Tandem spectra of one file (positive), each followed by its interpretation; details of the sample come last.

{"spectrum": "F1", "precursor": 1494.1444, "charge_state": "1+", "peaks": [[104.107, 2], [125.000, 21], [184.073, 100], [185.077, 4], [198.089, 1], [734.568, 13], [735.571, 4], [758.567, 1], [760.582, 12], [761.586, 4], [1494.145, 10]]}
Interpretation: Unassigned. Observed at 4.1 min.

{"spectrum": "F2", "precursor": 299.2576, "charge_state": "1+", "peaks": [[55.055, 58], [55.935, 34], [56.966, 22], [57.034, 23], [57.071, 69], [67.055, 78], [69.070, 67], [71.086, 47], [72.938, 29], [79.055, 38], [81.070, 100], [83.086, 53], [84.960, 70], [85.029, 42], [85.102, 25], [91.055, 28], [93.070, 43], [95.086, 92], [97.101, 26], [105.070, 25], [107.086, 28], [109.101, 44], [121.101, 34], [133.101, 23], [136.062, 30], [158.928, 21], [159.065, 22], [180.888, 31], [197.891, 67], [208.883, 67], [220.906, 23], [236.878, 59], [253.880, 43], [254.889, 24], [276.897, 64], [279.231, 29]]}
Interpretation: Composition C18H35O3+; not identified further. Observed at 6.0 min.
Fragment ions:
- 133.101 = C10H13+
- 121.101 = C9H13+
- 109.101 = C8H13+
- 107.086 = C8H11+
- 105.070 = C8H9+
- 97.101 = C7H13+
- 95.086 = C7H11+
- 93.070 = C7H9+
- 91.055 = C7H7+
- 85.102 = C6H13+
- 85.029 = C4H5O2+
- 83.086 = C6H11+
- 81.070 = C6H9+
- 79.055 = C6H7+
- 71.086 = C5H11+
- 69.070 = C5H9+
- 67.055 = C5H7+
- 57.071 = C4H9+
- 57.034 = C3H5O+
- 55.055 = C4H7+
Ranked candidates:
- 9,10-Dihydroxystearic acid, CCCCCCCCC(O)C(O)CCCCCCCC(=O)O as [M+H-H2O]+ (0.17)
- FA 18:1+1O, CCCCCCCCC1OC1CCCCCCCC(=O)O as [M+H]+ (0.12)
- 12-Oxooctadecanoic acid, CCCCCCC(=O)CCCCCCCCCCC(=O)O as [M+H]+ (0.03)
- not listed (0.68)

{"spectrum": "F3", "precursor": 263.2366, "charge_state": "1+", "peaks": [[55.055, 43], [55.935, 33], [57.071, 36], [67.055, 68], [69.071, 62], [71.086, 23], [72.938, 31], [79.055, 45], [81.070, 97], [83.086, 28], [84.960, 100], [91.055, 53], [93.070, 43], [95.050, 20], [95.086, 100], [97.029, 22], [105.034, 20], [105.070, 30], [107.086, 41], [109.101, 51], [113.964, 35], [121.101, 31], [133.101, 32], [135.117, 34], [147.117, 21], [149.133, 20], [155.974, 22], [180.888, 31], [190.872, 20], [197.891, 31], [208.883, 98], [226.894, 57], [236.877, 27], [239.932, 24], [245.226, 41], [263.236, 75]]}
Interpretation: Composition C18H31O+; not identified further. Observed at 6.6 min.
Fragment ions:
- 263.236 = C18H31O+ precursor
- 149.133 = C11H17+
- 147.117 = C11H15+
- 135.117 = C10H15+
- 133.101 = C10H13+
- 121.101 = C9H13+
- 109.101 = C8H13+
- 107.086 = C8H11+
- 105.070 = C8H9+
- 95.086 = C7H11+
- 95.050 = C6H7O+
- 93.070 = C7H9+
- 91.055 = C7H7+
- 83.086 = C6H11+
- 81.070 = C6H9+
- 79.055 = C6H7+
- 71.086 = C5H11+
- 69.071 = C5H9+
- 67.055 = C5H7+
- 57.071 = C4H9+
- 55.055 = C4H7+

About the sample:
Source: Mus musculus
Instrument: Q Exactive
Preparation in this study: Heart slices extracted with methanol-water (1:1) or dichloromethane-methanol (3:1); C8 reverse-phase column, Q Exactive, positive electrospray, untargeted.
Material: heart slices
Extract: dichloromethane-methanol (3:1)
Method: C8 column, positive mode, Q Exactive
Title: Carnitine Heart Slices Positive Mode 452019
